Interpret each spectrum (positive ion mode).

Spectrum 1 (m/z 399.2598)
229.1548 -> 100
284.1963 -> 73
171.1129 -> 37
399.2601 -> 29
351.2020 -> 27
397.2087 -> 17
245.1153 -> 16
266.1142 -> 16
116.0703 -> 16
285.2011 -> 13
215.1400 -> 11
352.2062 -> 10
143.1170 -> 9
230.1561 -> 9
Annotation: Likely formula C19H34N4O5 ([M+H]+, ion C19H35N4O5+). Confidence 0.97. RT 2.4 min.
Assigned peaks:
- 399.2601 = C19H35N4O5+ (precursor)
- 351.2020 = C17H27N4O4+ (C2H8O lost)
- 284.1963 = C14H26N3O3+
- 245.1153 = C10H17N2O5+
- 229.1548 = C11H21N2O3+
- 215.1400 = C10H19N2O3+
- 171.1129 = C8H15N2O2+
- 143.1170 = C7H15N2O+
- 116.0703 = C5H10NO2+

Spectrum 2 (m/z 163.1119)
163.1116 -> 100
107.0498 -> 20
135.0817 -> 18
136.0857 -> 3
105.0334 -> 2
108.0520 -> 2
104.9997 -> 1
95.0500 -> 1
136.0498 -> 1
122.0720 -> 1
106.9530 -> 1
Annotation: The ion is C11H15O+. Confidence 1.00. RT 4.1 min.
Assigned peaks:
- 163.1116 = C11H15O+ (precursor)
- 135.0817 = C9H11O+ (C2H4 lost)
- 107.0498 = C7H7O+ (C4H8 lost)
- 105.0334 = C7H5O+ (C4H10 lost)
- 95.0500 = C6H7O+ (C5H8 lost)
Possible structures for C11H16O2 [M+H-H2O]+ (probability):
- 1-(4-ethoxyphenyl)propan-1-ol, CCOc1ccc(C(O)CC)cc1, p=0.18
- other, p=0.82

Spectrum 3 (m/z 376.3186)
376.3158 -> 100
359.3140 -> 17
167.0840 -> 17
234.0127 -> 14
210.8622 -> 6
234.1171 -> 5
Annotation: The ion is C22H43NNaO2+. This ion alone may not settle the call. Confidence 0.93. RT 7.4 min.

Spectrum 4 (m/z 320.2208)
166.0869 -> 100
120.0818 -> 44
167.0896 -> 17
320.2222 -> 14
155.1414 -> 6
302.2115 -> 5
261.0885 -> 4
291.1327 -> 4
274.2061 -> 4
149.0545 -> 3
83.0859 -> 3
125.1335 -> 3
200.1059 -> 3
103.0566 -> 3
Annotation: Tentative: Phe-C10:0 (C19H29NO3, [M+H]+), CCCCCCCCCC(=O)NC(Cc1ccccc1)C(=O)O, or a close isomer. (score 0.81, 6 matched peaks). RT 5.7 min.
Assigned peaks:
- 320.2222 = C19H30NO3+ (precursor)
- 302.2115 = C19H28NO2+ (H2O lost)
- 166.0869 = C9H12NO2+
- 155.1414 = C10H19O+
- 120.0818 = C8H10N+

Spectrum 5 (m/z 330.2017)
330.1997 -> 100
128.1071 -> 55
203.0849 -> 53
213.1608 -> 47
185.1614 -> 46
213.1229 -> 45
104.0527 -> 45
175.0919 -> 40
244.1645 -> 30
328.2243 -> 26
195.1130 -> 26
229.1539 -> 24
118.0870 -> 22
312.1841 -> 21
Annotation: Likely formula C15H27N3O5 ([M+H]+, ion C15H28N3O5+). Confidence 0.94. RT 2.4 min.
Assigned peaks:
- 330.1997 = C15H28N3O5+ (precursor)
- 244.1645 = C11H22N3O3+ (C4H6O2 lost)
- 229.1539 = C11H21N2O3+
- 213.1608 = C11H21N2O2+
- 213.1229 = C10H17N2O3+
- 195.1130 = C10H15N2O2+
- 128.1071 = C7H14NO+
- 118.0870 = C5H12NO2+

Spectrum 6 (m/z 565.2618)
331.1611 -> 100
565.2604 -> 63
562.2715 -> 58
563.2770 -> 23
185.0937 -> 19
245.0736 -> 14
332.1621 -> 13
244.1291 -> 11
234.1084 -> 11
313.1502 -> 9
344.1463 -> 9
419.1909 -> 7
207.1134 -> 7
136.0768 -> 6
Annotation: Likely formula C25H36N6O9 ([M+H]+, ion C25H37N6O9+). Likely class: Polypeptides. Confidence 0.94. RT 1.8 min.
Assigned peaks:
- 565.2604 = C25H37N6O9+ (precursor)
- 244.1291 = C10H18N3O4+
- 234.1084 = C8H16N3O5+
- 207.1134 = C11H15N2O2+
- 136.0768 = C8H10NO+

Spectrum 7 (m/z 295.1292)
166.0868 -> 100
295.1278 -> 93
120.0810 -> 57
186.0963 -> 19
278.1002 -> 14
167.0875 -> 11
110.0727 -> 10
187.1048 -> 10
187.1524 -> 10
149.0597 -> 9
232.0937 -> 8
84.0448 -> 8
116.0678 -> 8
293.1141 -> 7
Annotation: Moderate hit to Glutamylphenylalanine, N(C(=O)CCC(N)C(=O)O)C(Cc1ccccc1)C(=O)O; C14H18N2O5 as [M+H]+. The formula is firmer than the structure. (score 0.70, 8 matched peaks). RT 1.8 min.
Assigned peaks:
- 295.1278 = C14H19N2O5+ (precursor)
- 278.1002 = C14H16NO5+ (NH3 lost)
- 232.0937 = C13H14NO3+ (CH5NO2 lost)
- 166.0868 = C9H12NO2+
- 149.0597 = C9H9O2+
- 120.0810 = C8H10N+
- 84.0448 = C4H6NO+

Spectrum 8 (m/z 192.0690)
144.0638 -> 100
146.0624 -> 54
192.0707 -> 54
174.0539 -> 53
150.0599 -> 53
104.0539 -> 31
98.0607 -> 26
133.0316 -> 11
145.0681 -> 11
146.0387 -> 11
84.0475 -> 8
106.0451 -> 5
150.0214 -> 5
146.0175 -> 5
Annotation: C7H13NO3S, seen as [M+H]+. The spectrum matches N-acetyl-dl-methionine, CSCCC(NC(C)=O)C(=O)O (MSI level 2). (Organic acids and derivatives / Carboxylic acids and derivatives). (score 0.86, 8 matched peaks). RT 1.4 min.
Assigned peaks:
- 192.0707 = C7H14NO3S+ (precursor)
- 150.0599 = C5H12NO2S+ (C2H2O lost)
- 146.0624 = C6H12NOS+ (CH2O2 lost)
- 144.0638 = C6H10NO3+ (CH4S lost)
- 133.0316 = C5H9O2S+ from *C(CCSC)C(=O)O
- 104.0539 = C4H10NS+ (C3H4O3 lost)
- 98.0607 = C5H8NO+ (C2H6O2S lost)

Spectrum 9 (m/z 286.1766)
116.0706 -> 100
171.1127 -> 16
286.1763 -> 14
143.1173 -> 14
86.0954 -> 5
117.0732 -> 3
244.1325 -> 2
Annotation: Likely formula C13H23N3O4 ([M+H]+, ion C13H24N3O4+). Likely class: Carboxylic acids and derivatives. Confidence 0.95. RT 2.0 min.
Assigned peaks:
- 286.1763 = C13H24N3O4+ (precursor)
- 171.1127 = C8H15N2O2+
- 143.1173 = C7H15N2O+
- 116.0706 = C5H10NO2+
- 86.0954 = C5H12N+
Possible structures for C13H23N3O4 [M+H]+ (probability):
- Gly-Leu-Pro, CC(C)CC(NC(=O)CN)C(=O)N1CCCC1C(=O)O, p=0.14
- Ala-Val-Pro, CC(N)C(=O)NC(C(=O)N1CCCC1C(=O)O)C(C)C, p=0.09
- Gly-Ile-Pro, CCC(C)C(NC(=O)CN)C(=O)N1CCCC1C(=O)O, p=0.06
- CC(C)CC(N)C(=O)NCC(=O)N1CCCC1C(=O)O, p=0.06
- Val-Ala-Pro, CC(NC(=O)C(N)C(C)C)C(=O)N1CCCC1C(=O)O, p=0.03
- other, p=0.62

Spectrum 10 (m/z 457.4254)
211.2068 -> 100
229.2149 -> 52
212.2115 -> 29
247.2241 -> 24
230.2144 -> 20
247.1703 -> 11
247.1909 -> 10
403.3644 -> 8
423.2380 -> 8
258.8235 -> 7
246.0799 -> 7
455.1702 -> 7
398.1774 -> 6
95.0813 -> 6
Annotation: The ion is C28H57O4+. Confidence 0.99. RT 7.0 min.
Assigned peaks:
- 247.2241 = C14H31O3+
- 247.1909 = C13H27O4+
- 229.2149 = C14H29O2+
- 211.2068 = C14H27O+

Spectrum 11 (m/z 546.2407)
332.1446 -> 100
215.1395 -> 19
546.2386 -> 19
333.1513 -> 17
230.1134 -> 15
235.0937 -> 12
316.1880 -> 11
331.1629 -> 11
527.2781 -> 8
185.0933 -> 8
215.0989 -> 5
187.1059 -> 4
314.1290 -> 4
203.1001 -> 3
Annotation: Likely formula C22H35N5O11 ([M+H]+, ion C22H36N5O11+). Likely class: Polypeptides. Confidence 0.97. RT 1.2 min.
Assigned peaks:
- 546.2386 = C22H36N5O11+ (precursor)
- 230.1134 = C9H16N3O4+
- 215.1395 = C10H19N2O3+
- 215.0989 = C4H15N4O6+
- 185.0933 = C8H13N2O3+
Possible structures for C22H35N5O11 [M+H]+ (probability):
- CC(C)C(NC(=O)C(N)CC(=O)O)C(=O)N1CCCC1C(=O)NC(CO)C(=O)NC(CCC(=O)O)C(=O)O (in silico), p=0.11
- CC(C)C(N)C(=O)NC(CC(=O)O)C(=O)N1CCCC1C(=O)NC(CO)C(=O)NC(CCC(=O)O)C(=O)O (in silico), p=0.04
- other, p=0.85

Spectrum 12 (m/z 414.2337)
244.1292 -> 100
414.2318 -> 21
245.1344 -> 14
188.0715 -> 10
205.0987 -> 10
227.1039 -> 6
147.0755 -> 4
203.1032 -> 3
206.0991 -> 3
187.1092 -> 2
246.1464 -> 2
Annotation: Likely formula C18H31N5O6 ([M+H]+, ion C18H32N5O6+). Likely class: Polypeptides. Confidence 0.99. RT 1.1 min.
Assigned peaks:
- 414.2318 = C18H32N5O6+ (precursor)
- 244.1292 = C10H18N3O4+
- 188.0715 = C11H10NO2+
- 147.0755 = C5H11N2O3+
Possible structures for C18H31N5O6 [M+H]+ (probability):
- CC(N)C(=O)NC(C(=O)N1CCCC1C(=O)NC(CCC(N)=O)C(=O)O)C(C)C (in silico), p=0.06
- CCC(C)C(NC(=O)CN)C(=O)N1CCCC1C(=O)NC(CCC(N)=O)C(=O)O (in silico), p=0.06
- CC(C)CC(NC(=O)CN)C(=O)N1CCCC1C(=O)NC(CCC(N)=O)C(=O)O (in silico), p=0.04
- other, p=0.84

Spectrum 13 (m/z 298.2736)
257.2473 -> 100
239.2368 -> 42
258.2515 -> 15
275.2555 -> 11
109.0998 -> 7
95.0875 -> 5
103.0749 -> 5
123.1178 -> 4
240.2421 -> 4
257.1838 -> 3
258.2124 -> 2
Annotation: The ion is C18H36NO2+. Confidence 0.95. RT 7.6 min.
Assigned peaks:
- 257.2473 = C16H33O2+ (C2H3N lost)
- 239.2368 = C16H31O+ (C2H5NO lost)
- 123.1178 = C9H15+
- 109.0998 = C8H13+
- 103.0749 = C5H11O2+

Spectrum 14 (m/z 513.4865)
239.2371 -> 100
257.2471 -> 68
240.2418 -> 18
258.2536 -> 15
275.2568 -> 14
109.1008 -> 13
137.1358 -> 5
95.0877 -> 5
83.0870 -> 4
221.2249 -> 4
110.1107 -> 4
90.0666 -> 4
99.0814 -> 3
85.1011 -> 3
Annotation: The ion is C32H65O4+. Confidence 0.96. RT 7.7 min.
Assigned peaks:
- 275.2568 = C16H35O3+
- 257.2471 = C16H33O2+
- 239.2371 = C16H31O+
- 109.1008 = C8H13+
- 83.0870 = C6H11+

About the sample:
Source: Staphylococcus haemolyticus
Instrument: maXis
Setting: healthy human skin isolate
Medium: Tryptic Soy Broth
Material: bacterial culture supernatant extract
Extract: methanol
Data set: Staphylococcus healthy skin isolates
Accession: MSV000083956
